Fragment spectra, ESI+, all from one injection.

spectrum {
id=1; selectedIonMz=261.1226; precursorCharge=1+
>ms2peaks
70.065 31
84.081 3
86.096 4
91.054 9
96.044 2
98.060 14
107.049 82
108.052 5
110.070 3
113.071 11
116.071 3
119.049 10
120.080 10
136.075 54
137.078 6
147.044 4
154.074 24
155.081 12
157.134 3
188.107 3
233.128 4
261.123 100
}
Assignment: [M+H]+ of cyclo(tyrosyl-prolyl) (C14H16N2O3); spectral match. Oc1ccc(CC2N=C(O)C3CCCN3C2=O)cc1. RT 86 s.
Peaks:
  261.123: C14H17N2O3+ precursor
  233.128: C13H17N2O2+ (CO lost)
  188.107: C12H14NO+ (C2H3NO2 lost)
  155.081: C7H11N2O2+ from *C1N=C(O)C2CCCN2C1=O
  154.074: C7H10N2O2+•
  147.044: C9H7O2+
  136.075: C8H10NO+ tyrosine immonium
  119.049: C8H7O+
  113.071: C5H9N2O+
  107.049: C7H7O+ hydroxybenzyl
  98.060: C5H8NO+
  91.054: C7H7+ benzyl/tropylium
  70.065: C4H8N+ pyrrolinium (proline/pyrrolidine immonium)

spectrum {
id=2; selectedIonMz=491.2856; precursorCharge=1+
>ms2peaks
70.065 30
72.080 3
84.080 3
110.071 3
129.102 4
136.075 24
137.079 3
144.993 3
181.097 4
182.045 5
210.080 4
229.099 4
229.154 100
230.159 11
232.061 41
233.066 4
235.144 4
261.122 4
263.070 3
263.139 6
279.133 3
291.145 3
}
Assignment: Composition C25H39N4O6+; not identified further. RT 87 s.
Peaks:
  263.139: C14H19N2O3+
  261.122: C14H17N2O3+
  235.144: C13H19N2O2+
  232.061: C12H10NO4+
  182.045: C8H8NO4+
  136.075: C8H10NO+
  129.102: C6H13N2O+
  70.065: C4H8N+

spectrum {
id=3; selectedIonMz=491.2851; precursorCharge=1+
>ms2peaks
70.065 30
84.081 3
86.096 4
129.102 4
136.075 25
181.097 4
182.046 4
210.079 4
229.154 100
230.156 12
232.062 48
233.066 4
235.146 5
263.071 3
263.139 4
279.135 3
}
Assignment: C25H39N4O6+; most likely C25H38N4O6 as [M+H]+. No structure assigned. RT 88 s.
Structure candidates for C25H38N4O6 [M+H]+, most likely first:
  tyrosyl-l-valyl-l-prolyl-l-leucine, CC(C)CC(NC(=O)C1CCCN1C(=O)C(NC(=O)C(N)Cc1ccc(O)cc1)C(C)C)C(=O)O, p=0.14
  CCC(C)C(NC(=O)C1CCCN1C(=O)C(NC(=O)C(N)Cc1ccc(O)cc1)C(C)C)C(=O)O (in silico), p=0.04
  none of these, p=0.82
Peaks:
  232.062: C15H8N2O+•
  136.075: C8H10NO+
  129.102: C6H13N2O+
  70.065: C4H8N+

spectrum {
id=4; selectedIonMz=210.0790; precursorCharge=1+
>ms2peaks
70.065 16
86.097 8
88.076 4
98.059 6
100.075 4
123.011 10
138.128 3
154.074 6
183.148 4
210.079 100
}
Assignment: 3[N-Morpholino]propane sulfonic acid, O=S(=O)(O)CCCN1CCOCC1; C7H15NO4S, [M+H]+. No standard was run. Class: Oxazinanes. RT 92 s.
Structure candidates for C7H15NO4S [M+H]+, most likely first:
  3[N-Morpholino]propane sulfonic acid, O=S(=O)(O)CCCN1CCOCC1, p=0.93
  none of these, p=0.07
Peaks:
  210.079: C7H16NO4S+ precursor
  123.011: C3H7O3S+ (C4H9NO lost)
  100.075: C5H10NO+ methylene-morpholinium
  98.059: C5H8NO+
  88.076: C4H10NO+ from *N1CCOCC1
  86.097: C5H12N+
  70.065: C4H8N+

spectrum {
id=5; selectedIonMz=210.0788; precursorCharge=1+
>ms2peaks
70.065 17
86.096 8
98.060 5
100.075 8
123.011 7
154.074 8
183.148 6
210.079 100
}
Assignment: 3[N-Morpholino]propane sulfonic acid, O=S(=O)(O)CCCN1CCOCC1; C7H15NO4S, [M+H]+. No standard was run. Class: Oxazinanes. RT 94 s.
Structure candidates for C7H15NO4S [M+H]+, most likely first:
  3[N-Morpholino]propane sulfonic acid, O=S(=O)(O)CCCN1CCOCC1, p=0.92
  none of these, p=0.08
Peaks:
  210.079: C7H16NO4S+ precursor
  123.011: C3H7O3S+ (C4H9NO lost)
  100.075: C5H10NO+ methylene-morpholinium
  98.060: C5H8NO+
  86.096: C5H12N+
  70.065: C4H8N+

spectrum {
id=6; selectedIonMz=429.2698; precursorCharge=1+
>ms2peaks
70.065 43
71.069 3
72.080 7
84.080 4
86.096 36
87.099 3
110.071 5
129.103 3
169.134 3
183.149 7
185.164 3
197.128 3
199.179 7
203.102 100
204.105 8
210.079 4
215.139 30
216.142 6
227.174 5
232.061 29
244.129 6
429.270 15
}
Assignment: C20H37N4O6+; most likely C20H36N4O6 as [M+H]+. No structure assigned. Class: Polypeptides. RT 94 s.
Structure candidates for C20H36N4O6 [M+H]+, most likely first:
  CC(C)CC(N)C(=O)NC(CC(C)C)C(=O)N1CCCC1C(=O)NC(CO)C(=O)O (in silico), p=0.05
  CCC(C)C(NC(=O)C(N)CC(C)C)C(=O)N1CCCC1C(=O)NC(CO)C(=O)O (in silico), p=0.05
  CCC(C)C(N)C(=O)NC(C(=O)N1CCCC1C(=O)NC(CO)C(=O)O)C(C)CC (in silico), p=0.03
  none of these, p=0.87
Peaks:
  429.270: C20H37N4O6+ precursor
  244.129: C10H18N3O4+
  232.061: C12H10NO4+
  227.174: C12H23N2O2+
  215.139: C10H19N2O3+
  203.102: C8H15N2O4+
  199.179: C11H23N2O+
  110.071: C5H8N3+
  86.096: C5H12N+
  84.080: C5H10N+
  72.080: C4H10N+
  70.065: C4H8N+

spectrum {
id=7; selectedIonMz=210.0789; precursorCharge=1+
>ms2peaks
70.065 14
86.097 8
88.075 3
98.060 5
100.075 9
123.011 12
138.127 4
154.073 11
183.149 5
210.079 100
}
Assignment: 3[N-Morpholino]propane sulfonic acid, O=S(=O)(O)CCCN1CCOCC1; C7H15NO4S, [M+H]+. No standard was run. Class: Oxazinanes. RT 95 s.
Structure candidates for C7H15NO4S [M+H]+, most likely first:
  3[N-Morpholino]propane sulfonic acid, O=S(=O)(O)CCCN1CCOCC1, p=0.93
  none of these, p=0.07
Peaks:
  210.079: C7H16NO4S+ precursor
  123.011: C3H7O3S+ (C4H9NO lost)
  100.075: C5H10NO+ methylene-morpholinium
  98.060: C5H8NO+
  88.075: C4H10NO+ from *N1CCOCC1
  86.097: C5H12N+
  70.065: C4H8N+

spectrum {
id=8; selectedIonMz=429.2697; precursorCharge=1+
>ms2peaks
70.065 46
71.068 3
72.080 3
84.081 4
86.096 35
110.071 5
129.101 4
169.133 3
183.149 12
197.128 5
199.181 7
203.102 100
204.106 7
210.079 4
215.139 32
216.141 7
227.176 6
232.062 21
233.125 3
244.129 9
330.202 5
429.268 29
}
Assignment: C20H37N4O6+; most likely C20H36N4O6 as [M+H]+. No structure assigned. Class: Polypeptides. RT 95 s.
Structure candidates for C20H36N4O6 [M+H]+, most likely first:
  CC(C)CC(N)C(=O)NC(CC(C)C)C(=O)N1CCCC1C(=O)NC(CO)C(=O)O (in silico), p=0.05
  CCC(C)C(NC(=O)C(N)CC(C)C)C(=O)N1CCCC1C(=O)NC(CO)C(=O)O (in silico), p=0.05
  CCC(C)C(N)C(=O)NC(C(=O)N1CCCC1C(=O)NC(CO)C(=O)O)C(C)CC (in silico), p=0.03
  none of these, p=0.87
Peaks:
  429.268: C20H37N4O6+ precursor
  330.202: C15H28N3O5+ (C5H9NO lost)
  244.129: C10H18N3O4+
  227.176: C12H23N2O2+
  215.139: C10H19N2O3+
  203.102: C8H15N2O4+
  199.181: C11H23N2O+
  197.128: C10H17N2O2+
  110.071: C5H8N3+
  86.096: C5H12N+
  70.065: C4H8N+

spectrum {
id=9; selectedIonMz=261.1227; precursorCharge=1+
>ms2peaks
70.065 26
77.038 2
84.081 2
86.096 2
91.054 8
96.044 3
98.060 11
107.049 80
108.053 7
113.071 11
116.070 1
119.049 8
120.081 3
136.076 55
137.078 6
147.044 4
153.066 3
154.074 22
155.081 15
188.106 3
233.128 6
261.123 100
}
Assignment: cyclo(tyrosyl-prolyl), C14H16N2O3, [M+H]+, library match (level 2). SMILES O=C1C(Cc2ccc(O)cc2)N=C(O)C2CCCN12. RT 99 s.
Peaks:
  261.123: C14H17N2O3+ precursor
  233.128: C13H17N2O2+ (CO lost)
  188.106: C12H14NO+ (C2H3NO2 lost)
  155.081: C7H11N2O2+ from *C1N=C(O)C2CCCN2C1=O
  154.074: C7H10N2O2+•
  153.066: C7H9N2O2+ from *C1N=C(O)C2CCCN2C1=O
  147.044: C9H7O2+
  136.076: C8H10NO+ tyrosine immonium
  119.049: C8H7O+
  113.071: C5H9N2O+
  107.049: C7H7O+ hydroxybenzyl
  98.060: C5H8NO+
  91.054: C7H7+ benzyl/tropylium
  70.065: C4H8N+ pyrrolinium (proline/pyrrolidine immonium)

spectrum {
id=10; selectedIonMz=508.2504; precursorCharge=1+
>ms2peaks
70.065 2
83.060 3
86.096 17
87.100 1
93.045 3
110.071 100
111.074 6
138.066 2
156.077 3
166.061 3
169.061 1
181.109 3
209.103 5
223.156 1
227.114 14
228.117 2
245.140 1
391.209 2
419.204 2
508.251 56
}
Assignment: Composition C22H34N7O7+; not identified further. Class: Polypeptides. RT 100 s.
Peaks:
  508.251: C22H34N7O7+ precursor
  227.114: C9H15N4O3+
  209.103: C9H13N4O2+
  110.071: C5H8N3+
  86.096: C5H12N+

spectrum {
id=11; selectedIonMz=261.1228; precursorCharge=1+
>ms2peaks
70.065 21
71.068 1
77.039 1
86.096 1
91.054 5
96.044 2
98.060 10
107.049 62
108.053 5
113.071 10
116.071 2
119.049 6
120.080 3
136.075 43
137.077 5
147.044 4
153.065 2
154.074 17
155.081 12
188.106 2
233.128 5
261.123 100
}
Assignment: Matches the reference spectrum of cyclo(tyrosyl-prolyl). Formula C14H16N2O3, ion [M+H]+, structure O=C1C(Cc2ccc(O)cc2)N=C(O)C2CCCN12. RT 100 s.
Peaks:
  261.123: C14H17N2O3+ precursor
  233.128: C13H17N2O2+ (CO lost)
  188.106: C12H14NO+ (C2H3NO2 lost)
  155.081: C7H11N2O2+ from *C1N=C(O)C2CCCN2C1=O
  154.074: C7H10N2O2+•
  153.065: C7H9N2O2+ from *C1N=C(O)C2CCCN2C1=O
  147.044: C9H7O2+
  136.075: C8H10NO+ tyrosine immonium
  119.049: C8H7O+
  113.071: C5H9N2O+
  107.049: C7H7O+ hydroxybenzyl
  98.060: C5H8NO+
  91.054: C7H7+ benzyl/tropylium
  70.065: C4H8N+ pyrrolinium (proline/pyrrolidine immonium)

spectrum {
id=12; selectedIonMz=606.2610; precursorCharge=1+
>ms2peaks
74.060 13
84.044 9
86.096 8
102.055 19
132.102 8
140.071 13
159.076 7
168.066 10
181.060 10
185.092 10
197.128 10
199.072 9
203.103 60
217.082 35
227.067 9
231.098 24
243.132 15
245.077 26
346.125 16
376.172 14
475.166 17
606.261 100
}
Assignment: C24H40N5O13+; most likely C24H39N5O13 as [M+H]+. No structure assigned. Class: Carboxylic acids and derivatives. RT 101 s.
Peaks:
  606.261: C24H40N5O13+ precursor
  475.166: C18H27N4O11+
  376.172: C15H26N3O8+
  346.125: C13H20N3O8+
  245.077: C9H13N2O6+
  231.098: C9H15N2O5+
  227.067: C9H11N2O5+
  217.082: C8H13N2O5+
  203.103: C8H15N2O4+
  199.072: C8H11N2O4+
  197.128: C10H17N2O2+
  185.092: C8H13N2O3+
  181.060: C8H9N2O3+
  168.066: C8H10NO3+
  159.076: C6H11N2O3+
  140.071: C7H10NO2+
  132.102: C6H14NO2+
  102.055: C4H8NO2+
  86.096: C5H12N+
  84.044: C4H6NO+
  74.060: C3H8NO+

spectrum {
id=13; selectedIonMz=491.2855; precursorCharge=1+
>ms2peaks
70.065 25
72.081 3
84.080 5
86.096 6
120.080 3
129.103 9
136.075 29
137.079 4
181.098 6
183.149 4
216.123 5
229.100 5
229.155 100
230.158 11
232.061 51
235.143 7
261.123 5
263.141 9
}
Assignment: Composition C25H39N4O6+; not identified further. RT 101 s.
Peaks:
  261.123: C14H17N2O3+
  235.143: C13H19N2O2+
  232.061: C12H10NO4+
  229.100: C18H13+
  216.123: C10H18NO4+
  181.098: C9H13N2O2+
  136.075: C8H10NO+
  129.103: C6H13N2O+
  86.096: C5H12N+
  84.080: C5H10N+
  70.065: C4H8N+

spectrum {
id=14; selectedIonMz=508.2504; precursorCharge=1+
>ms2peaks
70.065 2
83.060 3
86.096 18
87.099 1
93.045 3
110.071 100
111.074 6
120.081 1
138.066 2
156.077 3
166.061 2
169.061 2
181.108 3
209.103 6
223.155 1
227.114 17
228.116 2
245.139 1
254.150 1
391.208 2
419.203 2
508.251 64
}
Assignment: Composition C22H34N7O7+; not identified further. Class: Polypeptides. RT 102 s.
Peaks:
  508.251: C22H34N7O7+ precursor
  227.114: C9H15N4O3+
  110.071: C5H8N3+
  86.096: C5H12N+

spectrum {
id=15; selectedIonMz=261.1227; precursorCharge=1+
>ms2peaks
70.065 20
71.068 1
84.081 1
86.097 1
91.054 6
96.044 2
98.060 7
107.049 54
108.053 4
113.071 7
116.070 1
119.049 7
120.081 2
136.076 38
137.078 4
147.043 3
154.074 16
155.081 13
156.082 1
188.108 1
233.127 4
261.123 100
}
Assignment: Neutral formula C14H16N2O3 ([M+H]+); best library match cyclo(tyrosyl-prolyl), SMILES O=C1C(Cc2ccc(O)cc2)N=C(O)C2CCCN12. RT 102 s.
Peaks:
  261.123: C14H17N2O3+ precursor
  233.127: C13H17N2O2+ (CO lost)
  155.081: C7H11N2O2+ from *C1N=C(O)C2CCCN2C1=O
  154.074: C7H10N2O2+•
  147.043: C9H7O2+
  136.076: C8H10NO+ tyrosine immonium
  119.049: C8H7O+
  113.071: C5H9N2O+
  107.049: C7H7O+ hydroxybenzyl
  98.060: C5H8NO+
  91.054: C7H7+ benzyl/tropylium
  70.065: C4H8N+ pyrrolinium (proline/pyrrolidine immonium)

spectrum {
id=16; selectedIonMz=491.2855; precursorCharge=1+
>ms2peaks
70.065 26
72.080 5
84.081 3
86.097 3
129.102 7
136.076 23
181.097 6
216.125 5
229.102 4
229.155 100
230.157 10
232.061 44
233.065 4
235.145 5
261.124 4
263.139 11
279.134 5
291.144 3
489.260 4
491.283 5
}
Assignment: C25H39N4O6+; most likely C25H38N4O6 as [M+H]+. No structure assigned. RT 102 s.
Structure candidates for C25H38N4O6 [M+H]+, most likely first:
  tyrosyl-l-valyl-l-prolyl-l-leucine, CC(C)CC(NC(=O)C1CCCN1C(=O)C(NC(=O)C(N)Cc1ccc(O)cc1)C(C)C)C(=O)O, p=0.14
  CCC(C)C(NC(=O)C1CCCN1C(=O)C(NC(=O)C(N)Cc1ccc(O)cc1)C(C)C)C(=O)O (in silico), p=0.04
  none of these, p=0.82
Peaks:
  491.283: C25H39N4O6+ precursor
  279.134: C14H19N2O4+
  263.139: C14H19N2O3+
  235.145: C13H19N2O2+
  232.061: C12H10NO4+
  181.097: C9H13N2O2+
  136.076: C8H10NO+
  129.102: C6H13N2O+
  72.080: C4H10N+
  70.065: C4H8N+

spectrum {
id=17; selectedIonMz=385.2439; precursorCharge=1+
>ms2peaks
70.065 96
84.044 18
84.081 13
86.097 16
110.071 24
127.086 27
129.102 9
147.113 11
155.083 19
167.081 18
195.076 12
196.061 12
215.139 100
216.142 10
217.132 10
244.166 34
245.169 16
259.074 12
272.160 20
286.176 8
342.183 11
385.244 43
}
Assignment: C18H33N4O5+; most likely C18H32N4O5 as [M+H]+. No structure assigned. RT 106 s.
Structure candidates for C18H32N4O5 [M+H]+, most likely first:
  CC(C)CC(N)C(=O)NCC(=O)N1CCCC1C(=O)NC(C(=O)O)C(C)C (in silico), p=0.08
  CCC(C)C(N)C(=O)NCC(=O)N1CCCC1C(=O)NC(C(=O)O)C(C)C (in silico), p=0.04
  none of these, p=0.88
Peaks:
  385.244: C18H33N4O5+ precursor
  286.176: C13H24N3O4+ (C5H9NO lost)
  272.160: C12H22N3O4+
  244.166: C11H22N3O3+
  215.139: C10H19N2O3+
  196.061: C9H10NO4+
  195.076: C9H11N2O3+
  167.081: C8H11N2O2+
  147.113: C6H15N2O2+
  129.102: C6H13N2O+
  127.086: C6H11N2O+
  110.071: C5H8N3+
  86.097: C5H12N+
  84.081: C5H10N+
  84.044: C4H6NO+
  70.065: C4H8N+

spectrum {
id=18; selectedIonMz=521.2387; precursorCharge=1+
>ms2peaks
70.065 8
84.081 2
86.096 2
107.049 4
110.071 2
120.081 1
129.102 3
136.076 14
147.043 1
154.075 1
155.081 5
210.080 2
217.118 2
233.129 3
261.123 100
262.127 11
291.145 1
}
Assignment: Composition C28H33N4O6+; not identified further. RT 107 s.
Peaks:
  261.123: C14H17N2O3+
  155.081: C7H11N2O2+
  136.076: C8H10NO+
  107.049: C7H7O+
  70.065: C4H8N+

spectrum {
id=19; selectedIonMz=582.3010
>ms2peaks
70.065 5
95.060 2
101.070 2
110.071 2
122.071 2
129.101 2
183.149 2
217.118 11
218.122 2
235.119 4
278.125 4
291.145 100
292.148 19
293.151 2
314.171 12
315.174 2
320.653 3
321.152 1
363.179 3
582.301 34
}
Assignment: No annotation. RT 108 s.

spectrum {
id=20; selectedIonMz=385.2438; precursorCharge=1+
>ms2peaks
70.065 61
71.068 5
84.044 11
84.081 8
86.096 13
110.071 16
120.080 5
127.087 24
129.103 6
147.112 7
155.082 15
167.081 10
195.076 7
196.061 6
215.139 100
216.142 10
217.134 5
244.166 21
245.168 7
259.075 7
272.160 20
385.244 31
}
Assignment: C18H33N4O5+; most likely C18H32N4O5 as [M+H]+. No structure assigned. RT 109 s.
Structure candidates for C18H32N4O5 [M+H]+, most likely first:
  CC(C)CC(N)C(=O)NCC(=O)N1CCCC1C(=O)NC(C(=O)O)C(C)C (in silico), p=0.08
  CCC(C)C(N)C(=O)NCC(=O)N1CCCC1C(=O)NC(C(=O)O)C(C)C (in silico), p=0.04
  none of these, p=0.88
Peaks:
  385.244: C18H33N4O5+ precursor
  272.160: C12H22N3O4+
  244.166: C11H22N3O3+
  215.139: C10H19N2O3+
  196.061: C9H10NO4+
  195.076: C9H11N2O3+
  167.081: C8H11N2O2+
  155.082: C7H11N2O2+
  147.112: C6H15N2O2+
  129.103: C6H13N2O+
  127.087: C6H11N2O+
  120.080: C8H10N+
  110.071: C5H8N3+
  86.096: C5H12N+
  84.081: C5H10N+
  84.044: C4H6NO+
  70.065: C4H8N+

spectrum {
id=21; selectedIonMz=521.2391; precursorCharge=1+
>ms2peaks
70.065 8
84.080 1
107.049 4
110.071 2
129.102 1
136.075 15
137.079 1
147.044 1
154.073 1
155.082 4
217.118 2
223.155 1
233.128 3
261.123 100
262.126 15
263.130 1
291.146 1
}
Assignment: Composition C28H33N4O6+; not identified further. Class: Carboxylic acids and derivatives. RT 109 s.
Peaks:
  261.123: C14H17N2O3+
  155.082: C7H11N2O2+
  136.075: C8H10NO+
  107.049: C7H7O+
  70.065: C4H8N+

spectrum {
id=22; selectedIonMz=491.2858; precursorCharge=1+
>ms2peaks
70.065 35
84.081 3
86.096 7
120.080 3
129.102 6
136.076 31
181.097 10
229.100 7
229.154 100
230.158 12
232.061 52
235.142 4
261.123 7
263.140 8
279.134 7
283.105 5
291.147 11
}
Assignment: C25H39N4O6+; most likely C25H38N4O6 as [M+H]+. No structure assigned. RT 111 s.
Structure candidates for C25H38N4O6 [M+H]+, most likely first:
  tyrosyl-l-valyl-l-prolyl-l-leucine, CC(C)CC(NC(=O)C1CCCN1C(=O)C(NC(=O)C(N)Cc1ccc(O)cc1)C(C)C)C(=O)O, p=0.14
  CCC(C)C(NC(=O)C1CCCN1C(=O)C(NC(=O)C(N)Cc1ccc(O)cc1)C(C)C)C(=O)O (in silico), p=0.04
  none of these, p=0.82
Peaks:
  291.147: C16H21NO4+•
  279.134: C14H19N2O4+
  263.140: C14H19N2O3+
  261.123: C14H17N2O3+
  232.061: C12H10NO4+
  229.100: C18H13+
  181.097: C9H13N2O2+
  136.076: C8H10NO+
  129.102: C6H13N2O+
  86.096: C5H12N+
  70.065: C4H8N+

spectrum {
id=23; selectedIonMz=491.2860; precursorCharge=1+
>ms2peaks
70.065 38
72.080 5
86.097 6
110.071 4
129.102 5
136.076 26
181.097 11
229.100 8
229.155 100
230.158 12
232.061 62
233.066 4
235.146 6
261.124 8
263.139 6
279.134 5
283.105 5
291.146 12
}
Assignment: C25H39N4O6+; most likely C25H38N4O6 as [M+H]+. No structure assigned. RT 112 s.
Structure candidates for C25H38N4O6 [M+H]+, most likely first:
  tyrosyl-l-valyl-l-prolyl-l-leucine, CC(C)CC(NC(=O)C1CCCN1C(=O)C(NC(=O)C(N)Cc1ccc(O)cc1)C(C)C)C(=O)O, p=0.14
  CCC(C)C(NC(=O)C1CCCN1C(=O)C(NC(=O)C(N)Cc1ccc(O)cc1)C(C)C)C(=O)O (in silico), p=0.04
  none of these, p=0.82
Peaks:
  279.134: C14H19N2O4+
  263.139: C14H19N2O3+
  261.124: C14H17N2O3+
  232.061: C12H10NO4+
  229.100: C18H13+
  181.097: C9H13N2O2+
  136.076: C8H10NO+
  129.102: C6H13N2O+
  86.097: C5H12N+
  72.080: C4H10N+
  70.065: C4H8N+

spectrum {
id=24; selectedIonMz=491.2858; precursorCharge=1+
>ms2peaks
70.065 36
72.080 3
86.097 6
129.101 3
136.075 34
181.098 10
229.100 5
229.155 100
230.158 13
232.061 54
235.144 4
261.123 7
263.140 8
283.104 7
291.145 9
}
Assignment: C25H39N4O6+; most likely C25H38N4O6 as [M+H]+. No structure assigned. RT 113 s.
Structure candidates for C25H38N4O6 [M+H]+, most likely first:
  tyrosyl-l-valyl-l-prolyl-l-leucine, CC(C)CC(NC(=O)C1CCCN1C(=O)C(NC(=O)C(N)Cc1ccc(O)cc1)C(C)C)C(=O)O, p=0.14
  CCC(C)C(NC(=O)C1CCCN1C(=O)C(NC(=O)C(N)Cc1ccc(O)cc1)C(C)C)C(=O)O (in silico), p=0.04
  none of these, p=0.82
Peaks:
  291.145: C14H19N4O3+
  283.104: C11H15N4O5+
  263.140: C14H19N2O3+
  261.123: C14H17N2O3+
  235.144: C13H19N2O2+
  232.061: C12H10NO4+
  229.100: C18H13+
  181.098: C9H13N2O2+
  136.075: C8H10NO+
  86.097: C5H12N+
  70.065: C4H8N+

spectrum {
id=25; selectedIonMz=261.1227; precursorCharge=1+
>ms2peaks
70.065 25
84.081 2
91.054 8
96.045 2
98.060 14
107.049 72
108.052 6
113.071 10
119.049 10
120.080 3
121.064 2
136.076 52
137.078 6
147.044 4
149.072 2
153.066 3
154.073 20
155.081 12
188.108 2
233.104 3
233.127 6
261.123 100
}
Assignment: Putatively cyclo(tyrosyl-prolyl) (C14H16N2O3, [M+H]+): O=C1C(Cc2ccc(O)cc2)N=C(O)C2CCCN12. RT 116 s.
Peaks:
  261.123: C14H17N2O3+ precursor
  233.127: C13H17N2O2+ (CO lost)
  188.108: C12H14NO+ (C2H3NO2 lost)
  155.081: C7H11N2O2+ from *C1N=C(O)C2CCCN2C1=O
  154.073: C7H10N2O2+•
  153.066: C7H9N2O2+ from *C1N=C(O)C2CCCN2C1=O
  147.044: C9H7O2+
  136.076: C8H10NO+ tyrosine immonium
  119.049: C8H7O+
  113.071: C5H9N2O+
  107.049: C7H7O+ hydroxybenzyl
  98.060: C5H8NO+
  91.054: C7H7+ benzyl/tropylium
  70.065: C4H8N+ pyrrolinium (proline/pyrrolidine immonium)

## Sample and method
Organism: Burkholderia
Acquired on: impact
Sample metadata: extract: solid-phase extraction; strain: Burkholderia cenocepacia J2315; time: 24 h; medium: LB
Data set: Burkholderia trimethoprim LB
